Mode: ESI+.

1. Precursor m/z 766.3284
359.149/100 (C20H23O6+)
327.122/29 (C19H19O5+)
153.055/23 (C8H9O3+)
360.153/21
371.149/12 (C21H23O6+)
328.126/7
137.060/7
167.070/7 (C9H11O3+)
313.106/7 (C18H17O5+)
165.055/5 (C9H9O3+)
339.123/5 (C20H19O5+)
341.138/5 (C20H21O5+)
389.159/5 (C21H25O7+)
253.086/5 (C16H13O3+)
329.138/5 (C19H21O5+)
357.133/5 (C20H21O6+)
219.101/4 (C13H15O3+)
309.111/4 (C19H17O4+)
189.091/4 (C12H13O2+)
299.126/4
154.058/4
151.039/4
281.117/4
326.111/3
325.107/3
181.086/3
163.075/3
358.138/3
Interpretation: Likely formula C37H48O16 ([M+NH4]+, ion C37H52NO16+). Likely class: 2-arylbenzofuran flavonoids. Eluted at 2.8 min.

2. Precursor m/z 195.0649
153.055/100 (C8H9O3+ loss of C2H2O)
195.065/64 (C10H11O4+ precursor)
107.049/62 (C7H7O+ loss of C3H4O3)
109.065/55 (C7H9O+ loss of C3H2O3)
135.044/47 (C8H7O2+ loss of C2H4O2)
81.070/47 (C6H9+)
79.054/41 (C6H7+)
177.055/35 (C10H9O3+ loss of H2O)
55.055/35 (C4H7+)
95.049/34 (C6H7O+)
81.034/33 (C5H5O+)
149.060/28 (C9H9O2+ loss of CH2O2)
121.065/26
125.060/22 (C7H9O2+ loss of C3H2O2)
95.013/19 (C5H3O2+)
93.070/18 (C7H9+)
145.028/13 (C9H5O2+ loss of CH6O2)
123.008/10
91.054/9 (C7H7+)
154.058/9
123.044/8 (C7H7O2+ loss of C3H4O2)
163.039/8 (C9H7O3+ loss of CH4O)
141.055/8 (C7H9O3+ loss of C3H2O)
56.965/7
137.060/7
162.063/7
105.070/7 (C8H9+ loss of C2H2O4)
165.055/7 (C9H9O3+ loss of CH2O)
Interpretation: Ion formula C10H11O4+; adduct and structure open. Eluted at 2.8 min.

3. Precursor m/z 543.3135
543.313/100 (C26H48NaO10+ precursor)
363.250/13 (C20H36NaO4+)
364.254/6
167.070/5 (C9H11O3+)
203.053/4 (C6H12NaO6+)
365.265/2 (C20H38NaO4+)
381.262/2 (C20H38NaO5+)
177.054/2 (C10H9O3+)
137.060/2
121.065/2
362.238/2
151.039/1 (C8H7O3+)
147.044/1 (C9H7O2+)
361.235/1 (C20H34NaO4+)
181.049/1 (C9H9O4+)
165.055/1 (C9H9O3+)
Interpretation: Likely formula C26H48O10 ([M+Na]+, ion C26H48NaO10+). Eluted at 2.8 min.

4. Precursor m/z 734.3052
137.060/100
175.075/37 (C11H11O2+)
121.028/18 (C7H5O2+)
205.086/14 (C12H13O3+)
187.075/14 (C12H11O2+)
121.065/10
161.060/10 (C10H9O2+)
165.055/10 (C9H9O3+)
138.063/9
151.039/9 (C8H7O3+)
235.096/8 (C13H15O4+)
217.086/8 (C13H13O3+)
131.049/7 (C9H7O+)
189.091/7 (C12H13O2+)
163.076/6 (C10H11O2+)
167.070/6 (C9H11O3+)
181.050/6 (C9H9O4+)
199.075/6 (C13H11O2+)
147.044/5 (C9H7O2+)
81.034/5 (C5H5O+)
176.079/5
151.075/4 (C9H11O2+)
177.055/4 (C10H9O3+)
153.055/4
219.101/4
335.127/4
229.086/4
157.065/3
Interpretation: Likely formula C36H44O15 ([M+NH4]+, ion C36H48NO15+). Eluted at 2.8 min.

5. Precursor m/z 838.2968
165.055/100 (C9H9O3+)
151.039/50 (C8H7O3+)
181.049/42 (C9H9O4+)
223.060/20 (C11H11O5+)
255.086/17 (C12H15O6+)
193.050/17 (C10H9O4+)
225.076/17 (C11H13O5+)
205.049/13 (C11H9O4+)
95.049/11 (C6H7O+)
166.058/8
123.044/7 (C7H7O2+)
149.023/6 (C8H5O3+)
111.044/6 (C6H7O2+)
153.055/4 (C8H9O3+)
191.034/4 (C10H7O4+)
152.042/4
177.055/4
121.065/4
182.053/4
137.060/3
207.065/3
237.075/3
163.039/3
183.065/3
387.108/2
175.039/2
167.070/2
167.034/2
Interpretation: Likely formula C35H48O22 ([M+NH4]+, ion C35H52NO22+). Eluted at 2.8 min.

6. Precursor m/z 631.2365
181.049/100 (C9H9O4+)
233.081/74 (C13H13O4+)
137.060/57
217.086/57 (C13H13O3+)
167.070/55 (C9H11O3+)
173.060/35 (C11H9O2+)
369.133/31 (C21H21O6+)
339.123/27 (C20H19O5+)
165.055/23 (C9H9O3+)
307.096/22 (C19H15O4+)
225.076/21 (C11H13O5+)
177.055/20 (C10H9O3+)
245.080/20 (C14H13O4+)
121.065/18
151.039/18 (C8H7O3+)
209.081/17 (C11H13O4+)
145.065/16 (C10H9O+)
279.100/16 (C18H15O3+)
205.086/14 (C12H13O3+)
301.106/13 (C17H17O5+)
168.074/13
351.122/12 (C21H19O5+)
203.070/11 (C12H11O3+)
187.075/11 (C12H11O2+)
175.076/11 (C11H11O2+)
299.090/10 (C17H15O5+)
341.138/10 (C20H21O5+)
182.053/9
Interpretation: Likely formula C32H38O13 ([M+H]+, ion C32H39O13+). Likely class: Furanoid lignans. Eluted at 2.8 min.

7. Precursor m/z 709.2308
365.105/100
363.090/96 (C12H20NaO11+)
121.065/91
709.231/55 (C31H42NaO17+ precursor)
385.126/29 (C19H22NaO7+)
369.131/23 (C19H22NaO6+)
347.095/21 (C12H20NaO10+)
353.100/20
122.068/17
165.055/14 (C9H9O3+)
366.109/12
364.093/12
137.060/11
305.083/10 (C10H18NaO9+)
107.049/7
167.070/6
370.133/5
177.055/5
85.029/5 (C4H5O2+)
151.039/5
143.047/4 (C8H8NaO+)
547.177/4
181.050/4
140.068/4
203.052/4 (C6H12NaO6+)
354.105/4
386.128/4
93.070/4
Interpretation: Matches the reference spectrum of Excelside b. Formula C31H42O17, ion [M+Na]+, structure CC=C1C(OC2OC(COC3OC(CO)C(O)C(O)C3O)C(O)C(O)C2O)OC=C(C(=O)OC)C1CC(=O)OCCc1ccc(O)cc1. Regioisomers cannot be ruled out by MS2. Belongs to Prenol lipids. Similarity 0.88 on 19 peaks. Eluted at 2.9 min.

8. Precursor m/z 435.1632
181.049/100 (C9H9O4+)
167.070/76 (C9H11O3+)
233.081/42 (C13H13O4+)
417.154/15 (C22H25O8+ loss of H2O)
107.049/14 (C7H7O+)
187.075/10 (C12H11O2+)
182.053/9
168.074/8
221.081/8 (C12H13O4+)
263.091/7 (C14H15O5+)
234.084/6
201.054/6 (C12H9O3+)
235.096/5 (C13H15O4+)
205.086/5 (C12H13O3+)
387.144/5 (C21H23O7+ loss of CH4O2)
418.159/4
173.060/4 (C11H9O2+)
219.101/4
251.090/4
145.065/3
189.054/3
245.081/3
161.060/3
355.118/3
195.065/3
399.144/3
191.107/3
127.039/3
Interpretation: Likely formula C22H26O9 ([M+H]+, ion C22H27O9+). Likely class: Furanoid lignans. Eluted at 2.9 min.
Structure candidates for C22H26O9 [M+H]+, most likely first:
- Ciwujiatone, COc1cc(C(=O)C2COC(c3cc(OC)c(O)c(OC)c3)C2CO)cc(OC)c1O: 0.45
- COc1cc(C2OCC3C2COC3(O)c2cc(OC)c(O)c(OC)c2)cc(OC)c1O (in silico): 0.03
- none of these: 0.52

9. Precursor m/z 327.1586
137.060/100
163.075/74 (C10H11O2+)
133.065/39 (C9H9O+)
151.075/15 (C9H11O2+)
131.049/15 (C9H7O+)
295.132/12 (C19H19O3+ loss of CH4O)
327.159/9 (C20H23O4+ precursor)
138.063/8
164.079/8
135.080/8 (C9H11O+)
145.065/7 (C10H9O+)
121.065/6
103.054/5 (C8H7+)
263.106/5 (C18H15O2+ loss of C2H8O2)
175.075/4
225.091/4
134.068/3
296.136/3
189.091/3
105.070/3
157.065/3
149.060/2
203.107/2
147.080/2
235.112/2
177.091/2
Interpretation: Ion formula C20H23O4+; adduct and structure open. Eluted at 2.9 min.
Structure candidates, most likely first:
- Secoisolariciresinol, COc1cc(CC(CO)C(CO)Cc2ccc(O)c(OC)c2)ccc1O as [M+H-2H2O]+: 0.30
- COc1ccc2c(c1)CC(C1COc3ccc(OC)cc3C1)CO2 as [M+H]+: 0.03
- none of these: 0.67

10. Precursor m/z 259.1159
227.091/100 (C11H15O5+ loss of CH4O)
155.070/70 (C8H11O3+)
141.055/65 (C7H9O3+)
185.081/55 (C9H13O4+ loss of C3H6O2)
123.044/25 (C7H7O2+)
109.028/20 (C6H5O2+)
225.112/16
95.049/16 (C6H7O+)
228.095/13
195.065/12 (C10H11O4+ loss of C2H8O2)
81.034/8 (C5H5O+)
189.091/7
156.074/6
186.084/6
153.055/5 (C8H9O3+)
142.058/5
161.096/5 (C11H13O+ loss of CH6O5)
107.049/4 (C7H7O+)
127.039/4 (C6H7O3+)
171.080/3
167.071/3
207.101/3
213.127/2
95.086/2
111.080/2
124.047/2
Interpretation: Ion formula C12H19O6+; adduct and structure open. Eluted at 2.9 min.

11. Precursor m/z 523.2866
523.288/100 (C26H44NaO9+ precursor)
345.240/48
137.060/31
343.225/20 (C20H32NaO3+)
346.244/10
131.049/7 (C9H7O+)
161.060/7 (C10H9O2+)
177.054/7 (C10H9O3+)
203.052/7 (C6H12NaO6+)
163.075/6 (C10H11O2+)
209.080/6 (C11H13O4+)
151.039/6 (C8H7O3+)
181.050/5 (C9H9O4+)
344.228/5
201.037/5 (C6H10NaO6+)
121.065/5
167.071/5 (C9H11O3+)
165.055/4 (C9H9O3+)
147.044/4 (C9H7O2+)
138.063/4
151.075/4 (C9H11O2+)
179.070/4 (C10H11O3+)
253.069/4 (C10H14NaO6+)
203.070/3 (C12H11O3+)
149.060/3 (C9H9O2+)
191.070/3 (C11H11O3+)
175.075/3 (C11H11O2+)
189.090/3 (C12H13O2+)
Interpretation: Likely formula C26H44O9 ([M+Na]+, ion C26H44NaO9+). Eluted at 2.9 min.

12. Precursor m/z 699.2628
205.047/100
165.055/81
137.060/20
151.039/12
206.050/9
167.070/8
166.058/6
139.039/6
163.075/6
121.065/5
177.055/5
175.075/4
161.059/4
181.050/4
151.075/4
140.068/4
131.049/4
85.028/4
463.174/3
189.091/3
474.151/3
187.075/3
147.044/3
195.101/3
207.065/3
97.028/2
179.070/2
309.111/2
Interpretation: No annotation. Eluted at 2.9 min.

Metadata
Species: Mus musculus
Instrument: Q Exactive
Preparation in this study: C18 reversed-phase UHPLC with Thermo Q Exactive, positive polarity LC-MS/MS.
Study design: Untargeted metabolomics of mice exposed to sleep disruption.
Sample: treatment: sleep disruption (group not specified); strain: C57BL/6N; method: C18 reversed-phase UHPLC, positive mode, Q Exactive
Data set: ONR MouseStudy
Repository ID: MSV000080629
